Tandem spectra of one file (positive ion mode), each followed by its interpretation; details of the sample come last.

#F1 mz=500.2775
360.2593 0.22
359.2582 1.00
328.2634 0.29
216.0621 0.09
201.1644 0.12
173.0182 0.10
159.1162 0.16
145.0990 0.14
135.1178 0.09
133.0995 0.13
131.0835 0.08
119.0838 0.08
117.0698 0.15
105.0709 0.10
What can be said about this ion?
Composition C25H43NO7P+; not identified further. Class: Glycerophospholipids. Estimated probability 1.00. RT = 390 s.
Assigned peaks: 117.0698: C9H9+; 159.1162: C12H15+; 201.1644: C15H21+; 216.0621: C5H15NO6P+; 328.2634: C22H34NO+ (C3H9O6P lost); 359.2582: C23H35O3+ (C2H8NO4P lost)

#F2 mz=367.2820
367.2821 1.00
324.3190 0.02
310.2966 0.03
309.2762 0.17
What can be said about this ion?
Composition C20H40NaO4+; not identified further. Estimated probability 0.95. RT = 485 s.
Assigned peaks: 309.2762: C18H38NaO2+ (C2H2O2 lost); 367.2821: precursor

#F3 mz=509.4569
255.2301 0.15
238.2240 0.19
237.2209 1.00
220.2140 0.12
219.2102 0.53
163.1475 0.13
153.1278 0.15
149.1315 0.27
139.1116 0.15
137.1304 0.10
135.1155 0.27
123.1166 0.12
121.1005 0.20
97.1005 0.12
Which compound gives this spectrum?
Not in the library, but it fragments like *OC(CC=CCCCCCCCC(=O)O)CCCCCC with * = one 16:1 acyl chain offset by -26.0157 = -C2H2. Ion C32H61O4+, neutral C32H60O4. The formula is firmer than the structure. RT = 504 s.
Assigned peaks: 121.1005: C9H13+; 123.1166: C9H15+; 139.1116: C9H15O+; 149.1315: C11H17+; 153.1278: C10H17O+; 163.1475: C12H19+; 219.2102: C16H27+; 237.2209: C16H29O+; 255.2301: C16H31O2+

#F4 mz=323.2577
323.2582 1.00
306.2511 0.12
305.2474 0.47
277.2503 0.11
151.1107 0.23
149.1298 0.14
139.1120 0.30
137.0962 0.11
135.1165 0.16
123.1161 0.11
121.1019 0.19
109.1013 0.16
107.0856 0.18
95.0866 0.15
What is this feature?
Level 3: related to the [M+H]+ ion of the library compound, CC1=C(CCC(C)CC(=O)O)C2(C)CCCC(C)(C)C2C(=O)C1, with +H2 (+2.0157 Da). So [M+H]+ of C20H34O3. Treat the relationship as a lead only. RT = 520 s.
Assigned peaks: 107.0856: C8H11+; 109.1013: C8H13+; 121.1019: C9H13+; 123.1161: C9H15+; 135.1165: C10H15+ (C10H20O3 lost); 137.0962: C9H13O+ (C11H22O2 lost); 139.1120: C9H15O+ (C11H20O2 lost); 151.1107: C10H15O+ (C10H20O2 lost); 305.2474: C20H33O2+ (H2O lost); 323.2582: precursor

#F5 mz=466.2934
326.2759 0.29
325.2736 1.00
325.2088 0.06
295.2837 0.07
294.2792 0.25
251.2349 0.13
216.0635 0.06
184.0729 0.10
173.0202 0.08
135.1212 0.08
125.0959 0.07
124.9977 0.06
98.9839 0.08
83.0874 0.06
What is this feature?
Composition C22H45NO7P+; not identified further. Class: Glycerophospholipids. Estimated probability 1.00. RT = 413 s.
Assigned peaks: 98.9839: H4O4P+; 125.0959: C8H13O+; 173.0202: C3H10O6P+; 184.0729: C5H15NO4P+; 216.0635: C5H15NO6P+; 294.2792: C19H36NO+ (C3H9O6P lost); 325.2736: C20H37O3+ (C2H8NO4P lost)

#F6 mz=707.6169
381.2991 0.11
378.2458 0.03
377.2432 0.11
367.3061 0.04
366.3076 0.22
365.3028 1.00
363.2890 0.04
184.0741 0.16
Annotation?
Composition C42H84NaO6+; not identified further. Estimated probability 0.98. RT = 541 s.
Assigned peaks: 363.2890: C23H39O3+; 381.2991: C23H41O4+

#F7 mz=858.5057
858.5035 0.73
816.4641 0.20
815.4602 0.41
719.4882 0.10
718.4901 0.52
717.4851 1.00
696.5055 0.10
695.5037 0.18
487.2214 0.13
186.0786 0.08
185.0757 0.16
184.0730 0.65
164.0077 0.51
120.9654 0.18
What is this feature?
Composition C49H74NNaO8P+; not identified further. Class: Glycerophospholipids. This ion alone may not settle the call. Estimated probability 0.95. RT = 598 s.
Assigned peaks: 164.0077: C2H8NNaO4P+; 695.5037: C47H67O4+ (C2H7NNaO4P lost); 718.4901: C43H70NNaO4P+ (C6H4O4 lost); 815.4602: C47H69NaO8P+ (C2H5N lost); 858.5035: precursor

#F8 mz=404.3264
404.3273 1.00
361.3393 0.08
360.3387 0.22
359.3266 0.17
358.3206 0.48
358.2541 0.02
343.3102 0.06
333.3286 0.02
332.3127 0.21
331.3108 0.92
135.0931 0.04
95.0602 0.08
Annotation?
C24H42N3O2+; most likely C24H41N3O2 as [M+H]+. No structure assigned. Class: Carboxylic acids and derivatives. Estimated probability 0.97. RT = 377 s.
Candidates for C24H41N3O2 [M+H]+, with the chance of each: CCCCCCCCC=CCCCCCCCC1NC(C(=O)O)Cc2[nH]cnc21 (in silico) (0.20); something else (0.80)
Assigned peaks: 95.0602: C5H7N2+; 331.3108: C22H39N2+ (C2H3NO2 lost); 343.3102: C23H39N2+ (CH3NO2 lost); 358.3206: C23H40N3+ (CH2O2 lost); 404.3273: precursor

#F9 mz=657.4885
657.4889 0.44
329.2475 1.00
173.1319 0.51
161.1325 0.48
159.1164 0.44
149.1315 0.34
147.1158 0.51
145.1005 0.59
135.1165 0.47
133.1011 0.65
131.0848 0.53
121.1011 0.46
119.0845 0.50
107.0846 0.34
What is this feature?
Composition C44H65O4+; not identified further. Estimated probability 0.95. RT = 507 s.
Assigned peaks: 107.0846: C8H11+; 119.0845: C9H11+; 121.1011: C9H13+; 131.0848: C10H11+; 133.1011: C10H13+; 135.1165: C10H15+; 145.1005: C11H13+; 147.1158: C11H15+; 149.1315: C11H17+; 159.1164: C12H15+; 161.1325: C12H17+; 173.1319: C13H17+; 329.2475: C22H33O2+; 657.4889: precursor

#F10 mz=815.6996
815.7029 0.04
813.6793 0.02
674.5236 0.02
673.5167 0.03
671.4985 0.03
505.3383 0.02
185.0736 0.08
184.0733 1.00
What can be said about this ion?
Fragments are those of a sphingomyelin. Mass fits SM 42:1;O2, C47H95N2O6P, as [M+H]+. RT = 620 s.
Assigned peaks: 184.0733: C5H15NO4P+; 815.7029: precursor

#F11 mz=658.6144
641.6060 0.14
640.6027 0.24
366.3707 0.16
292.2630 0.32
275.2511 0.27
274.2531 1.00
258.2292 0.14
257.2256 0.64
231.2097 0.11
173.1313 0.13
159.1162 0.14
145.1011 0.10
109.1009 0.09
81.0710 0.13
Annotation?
C43H80NO3+; most likely C43H79NO3 as [M+H]+. No structure assigned. Estimated probability 0.95. RT = 786 s.
Assigned peaks: 109.1009: C8H13+; 145.1011: C11H13+; 159.1162: C12H15+; 173.1313: C13H17+; 231.2097: C17H27+; 257.2256: C19H29+; 274.2531: C19H32N+; 292.2630: C19H34NO+; 366.3707: C24H48NO+; 640.6027: C43H78NO2+ (H2O lost)

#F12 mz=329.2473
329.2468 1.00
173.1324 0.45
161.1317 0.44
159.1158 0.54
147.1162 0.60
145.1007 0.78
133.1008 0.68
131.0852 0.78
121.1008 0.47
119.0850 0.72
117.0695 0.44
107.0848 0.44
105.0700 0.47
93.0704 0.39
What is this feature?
Composition C22H33O2+; not identified further. Class: Fatty Acyls. Estimated probability 1.00. RT = 506 s.
Assigned peaks: 93.0704: C7H9+; 105.0700: C8H9+; 107.0848: C8H11+; 117.0695: C9H9+; 119.0850: C9H11+; 121.1008: C9H13+; 131.0852: C10H11+ (C12H22O2 lost); 133.1008: C10H13+ (C12H20O2 lost); 145.1007: C11H13+ (C11H20O2 lost); 147.1162: C11H15+ (C11H18O2 lost); 159.1158: C12H15+ (C10H18O2 lost); 161.1317: C12H17+ (C10H16O2 lost); 173.1324: C13H17+ (C9H16O2 lost); 329.2468: precursor

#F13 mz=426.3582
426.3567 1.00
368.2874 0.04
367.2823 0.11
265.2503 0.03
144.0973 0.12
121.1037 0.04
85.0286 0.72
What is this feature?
Composition C25H48NO4+; not identified further. Class: Fatty Acyls. Estimated probability 1.00. RT = 453 s.
Assigned peaks: 85.0286: C4H5O2+; 367.2823: C22H39O4+ (C3H9N lost); 426.3567: precursor

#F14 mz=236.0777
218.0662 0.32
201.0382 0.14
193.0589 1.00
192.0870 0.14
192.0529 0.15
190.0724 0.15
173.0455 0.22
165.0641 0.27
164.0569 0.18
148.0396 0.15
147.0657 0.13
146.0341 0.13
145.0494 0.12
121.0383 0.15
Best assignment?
C9H10N5O3+; most likely C9H9N5O3 as [M+H]+. No structure assigned. Class: Pteridines and derivatives. Estimated probability 0.99. RT = 37 s.
Candidates for C9H9N5O3 [M+H]+, with the chance of each: 2-amino-6-(1-hydroxy-2-oxopropyl)-3H-pteridin-4-one, CC(=O)C(O)c1cnc2nc(N)[nH]c(=O)c2n1 (0.29); something else (0.71)
Assigned peaks: 146.0341: C7H4N3O+ (C2H6N2O2 lost); 147.0657: C7H7N4+ (C2H3NO3 lost); 164.0569: C6H6N5O+ (C3H4O2 lost); 165.0641: C6H7N5O+•; 173.0455: C8H5N4O+ (CH5NO2 lost); 190.0724: C8H8N5O+ (CH2O2 lost); 192.0870: C8H10N5O+ (CO2 lost); 193.0589: C7H7N5O2+•; 218.0662: C9H8N5O2+ (H2O lost)

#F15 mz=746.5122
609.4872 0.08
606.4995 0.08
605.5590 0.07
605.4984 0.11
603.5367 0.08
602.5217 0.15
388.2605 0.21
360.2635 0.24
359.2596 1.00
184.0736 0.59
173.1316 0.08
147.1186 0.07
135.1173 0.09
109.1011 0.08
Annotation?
Composition C43H73NO7P+; not identified further. Class: Glycerophospholipids. Estimated probability 0.99. RT = 616 s.
Assigned peaks: 109.1011: C8H13+; 135.1173: C10H15+; 173.1316: C13H17+; 184.0736: C5H15NO4P+; 359.2596: C26H33N+•; 388.2605: C20H39NO4P+; 606.4995: C37H69NO3P+ (C6H4O4 lost)

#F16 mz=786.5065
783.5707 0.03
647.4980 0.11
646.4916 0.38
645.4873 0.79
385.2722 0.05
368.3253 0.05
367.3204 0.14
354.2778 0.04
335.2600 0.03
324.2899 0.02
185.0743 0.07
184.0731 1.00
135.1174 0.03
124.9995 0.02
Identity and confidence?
Composition C45H73NO8P+; not identified further. Class: Glycerophospholipids. Estimated probability 0.97. RT = 592 s.
Assigned peaks: 184.0731: C5H15NO4P+; 367.3204: C23H43O3+; 645.4873: C43H65O4+ (C2H8NO4P lost)

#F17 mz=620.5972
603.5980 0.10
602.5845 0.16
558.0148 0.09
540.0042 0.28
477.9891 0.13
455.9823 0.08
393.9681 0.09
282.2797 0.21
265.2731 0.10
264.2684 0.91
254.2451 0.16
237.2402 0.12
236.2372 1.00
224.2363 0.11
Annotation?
[M+H]+ of Cer 40:2;O2, C40H77NO3 (rule-based lipid annotation). RT = 783 s.
Assigned peaks: 224.2363: C15H30N+; 236.2372: C16H30N+; 264.2684: C18H34N+; 282.2797: C18H36NO+; 602.5845: C40H76NO2+ (H2O lost)

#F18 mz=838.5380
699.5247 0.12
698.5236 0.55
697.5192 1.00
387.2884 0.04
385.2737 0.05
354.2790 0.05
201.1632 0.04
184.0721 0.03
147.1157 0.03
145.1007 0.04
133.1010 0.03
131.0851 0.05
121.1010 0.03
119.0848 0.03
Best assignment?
[M+H]+ of PE 44:11, C49H76NO8P (rule-based lipid annotation). RT = 610 s.
Assigned peaks: 131.0851: C10H11+; 354.2790: C24H36NO+; 385.2737: C25H37O3+; 697.5192: C47H69O4+ (C2H8NO4P lost)

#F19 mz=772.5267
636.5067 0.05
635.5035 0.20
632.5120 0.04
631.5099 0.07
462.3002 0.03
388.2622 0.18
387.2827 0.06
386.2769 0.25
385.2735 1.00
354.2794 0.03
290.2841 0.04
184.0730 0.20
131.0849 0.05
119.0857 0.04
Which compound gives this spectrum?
Composition C45H75NO7P+; not identified further. Class: Glycerophospholipids. Estimated probability 0.97. RT = 635 s.
Assigned peaks: 119.0857: C9H11+; 131.0849: C10H11+; 184.0730: C5H15NO4P+; 290.2841: C20H36N+; 385.2735: C25H37O3+; 631.5099: C43H67O3+ (C2H8NO4P lost); 635.5035: C42H67O4+ (C3H8NO3P lost)

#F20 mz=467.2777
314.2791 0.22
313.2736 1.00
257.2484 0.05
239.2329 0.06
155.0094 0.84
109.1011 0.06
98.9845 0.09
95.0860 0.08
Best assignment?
Composition C22H44O8P+; not identified further. Class: Glycerophospholipids. Estimated probability 0.95. RT = 426 s.
Assigned peaks: 95.0860: C7H11+; 98.9845: H4O4P+; 109.1011: C8H13+; 155.0094: C3H8O5P+; 313.2736: C19H37O3+ (C3H7O5P lost)

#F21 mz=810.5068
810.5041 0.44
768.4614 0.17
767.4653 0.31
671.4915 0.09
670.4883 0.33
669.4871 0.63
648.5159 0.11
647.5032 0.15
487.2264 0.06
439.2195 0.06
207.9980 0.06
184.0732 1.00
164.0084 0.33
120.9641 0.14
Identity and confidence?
Composition C45H74NNaO8P+; not identified further. Class: Glycerophospholipids. Estimated probability 0.96. RT = 617 s.
Assigned peaks: 164.0084: C2H8NNaO4P+; 207.9980: C3H8NNaO6P+; 647.5032: C43H67O4+ (C2H7NNaO4P lost); 810.5041: precursor

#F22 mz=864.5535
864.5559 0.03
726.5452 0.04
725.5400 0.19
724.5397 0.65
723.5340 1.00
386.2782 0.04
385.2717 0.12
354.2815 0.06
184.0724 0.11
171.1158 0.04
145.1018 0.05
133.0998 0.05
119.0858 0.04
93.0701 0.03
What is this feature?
Composition C51H79NO8P+; not identified further. Class: Glycerophospholipids. Estimated probability 0.92. RT = 622 s.
Assigned peaks: 145.1018: C11H13+; 184.0724: C5H15NO4P+; 723.5340: C49H71O4+ (C2H8NO4P lost); 724.5397: C45H75NO4P+ (C6H4O4 lost); 864.5559: precursor

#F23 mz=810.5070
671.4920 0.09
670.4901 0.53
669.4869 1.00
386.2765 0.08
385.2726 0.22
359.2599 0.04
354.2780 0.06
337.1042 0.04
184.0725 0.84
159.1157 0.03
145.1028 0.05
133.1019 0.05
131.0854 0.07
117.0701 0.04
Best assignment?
Composition C47H73NO8P+; not identified further. Class: Glycerophospholipids. Estimated probability 0.97. RT = 586 s.
Assigned peaks: 117.0701: C9H9+; 131.0854: C10H11+; 133.1019: C10H13+; 184.0725: C5H15NO4P+; 337.1042: C13H22O8P+; 354.2780: C24H36NO+; 669.4869: C45H65O4+ (C2H8NO4P lost)

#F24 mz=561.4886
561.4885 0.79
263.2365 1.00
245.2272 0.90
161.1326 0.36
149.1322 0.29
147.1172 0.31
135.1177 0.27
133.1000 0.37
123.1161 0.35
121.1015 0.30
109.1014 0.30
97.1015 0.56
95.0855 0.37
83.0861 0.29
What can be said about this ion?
Composition C36H65O4+; not identified further. Class: Fatty Acyls. Estimated probability 1.00. RT = 516 s.
Assigned peaks: 83.0861: C6H11+; 95.0855: C7H11+; 97.1015: C7H13+; 109.1014: C8H13+; 121.1015: C9H13+; 123.1161: C9H15+; 133.1000: C10H13+; 147.1172: C11H15+; 149.1322: C11H17+; 161.1326: C12H17+; 263.2365: C18H31O+; 561.4885: precursor

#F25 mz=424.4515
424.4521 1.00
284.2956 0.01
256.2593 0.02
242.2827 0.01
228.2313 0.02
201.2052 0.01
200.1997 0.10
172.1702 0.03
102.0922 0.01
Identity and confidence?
C28H58NO+; most likely C28H57NO as [M+H]+. No structure assigned. Class: Fatty Acyls. Estimated probability 0.98. RT = 686 s.
Candidates for C28H57NO [M+H]+, with the chance of each: N-hexadecyldodecanamide, CCCCCCCCCCCCCCCCNC(=O)CCCCCCCCCCC (0.46); N-dodecylhexadecanamide, CCCCCCCCCCCCCCCC(=O)NCCCCCCCCCCCC (0.14); N-octadecyldecanamide, CCCCCCCCCCCCCCCCCCNC(=O)CCCCCCCCC (0.07); N-octylicosanamide, CCCCCCCCCCCCCCCCCCCC(=O)NCCCCCCCC (0.04); N-tetradecyltetradecanamide, CCCCCCCCCCCCCCNC(=O)CCCCCCCCCCCCC (0.03); something else (0.26)
Assigned peaks: 172.1702: C10H22NO+; 200.1997: C12H26NO+; 228.2313: C14H30NO+ (C14H28 lost); 242.2827: C16H36N+ (C12H22O lost); 284.2956: C18H38NO+ (C10H20 lost); 424.4521: precursor

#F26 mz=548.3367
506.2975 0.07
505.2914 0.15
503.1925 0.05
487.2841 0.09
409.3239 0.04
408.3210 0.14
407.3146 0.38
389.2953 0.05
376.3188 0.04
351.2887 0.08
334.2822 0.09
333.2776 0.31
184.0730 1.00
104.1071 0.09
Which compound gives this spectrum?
Composition C27H51NO8P+; not identified further. Class: Glycerophospholipids. Estimated probability 0.99. RT = 444 s.
Assigned peaks: 104.1071: C5H14NO+; 184.0730: C5H15NO4P+; 333.2776: C22H37O2+; 351.2887: C22H39O3+ (C5H12NO5P lost); 407.3146: C25H43O4+ (C2H8NO4P lost); 408.3210: C21H47NO4P+ (C6H4O4 lost); 505.2914: C25H46O8P+ (C2H5N lost)

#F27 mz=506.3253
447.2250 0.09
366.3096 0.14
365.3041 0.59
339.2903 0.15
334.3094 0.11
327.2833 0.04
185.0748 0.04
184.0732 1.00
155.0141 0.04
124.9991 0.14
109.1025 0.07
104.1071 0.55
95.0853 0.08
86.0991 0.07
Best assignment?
Composition C25H49NO7P+; not identified further. Class: Glycerophospholipids. Estimated probability 0.99. RT = 439 s.
Assigned peaks: 95.0853: C7H11+; 104.1071: C5H14NO+; 124.9991: C2H6O4P+; 184.0732: C5H15NO4P+; 334.3094: C22H40NO+ (C3H9O6P lost); 339.2903: C21H39O3+ (C4H10NO4P lost); 365.3041: C23H41O3+ (C2H8NO4P lost)

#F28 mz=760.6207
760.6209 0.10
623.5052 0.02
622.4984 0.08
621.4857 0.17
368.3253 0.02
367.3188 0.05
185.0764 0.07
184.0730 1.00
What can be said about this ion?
Lipid: PC O-35:1 (C43H86NO7P, [M+H]+). RT = 614 s.
Assigned peaks: 184.0730: C5H15NO4P+; 367.3188: C23H43O3+; 621.4857: C34H70O7P+ (C9H17N lost); 760.6209: precursor

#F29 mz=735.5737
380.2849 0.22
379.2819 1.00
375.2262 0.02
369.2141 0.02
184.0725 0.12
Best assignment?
Composition C42H80NaO8+; not identified further. Estimated probability 0.95. RT = 519 s.
Assigned peaks: 184.0725: C9H12O4+•

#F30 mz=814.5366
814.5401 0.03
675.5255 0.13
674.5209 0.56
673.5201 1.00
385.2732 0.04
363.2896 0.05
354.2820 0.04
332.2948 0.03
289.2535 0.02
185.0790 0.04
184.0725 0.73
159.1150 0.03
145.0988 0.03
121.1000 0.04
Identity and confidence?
Composition C47H77NO8P+; not identified further. Class: Glycerophospholipids. Estimated probability 0.99. RT = 628 s.
Assigned peaks: 184.0725: C5H15NO4P+; 363.2896: C23H39O3+; 385.2732: C25H37O3+; 673.5201: C45H69O4+ (C2H8NO4P lost); 814.5401: precursor

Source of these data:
Source given for the study: food metagenome
Mass spectrometer: maXis
This injection: method: C18 reverse phase UHPLC, ESI positive, Bruker maXis impact HD; setting: solid material, frozen; extract: ethanol-water (19:1); material: Trout_raw
Dataset: GFOP - Food - Beverage - Data set 1
MassIVE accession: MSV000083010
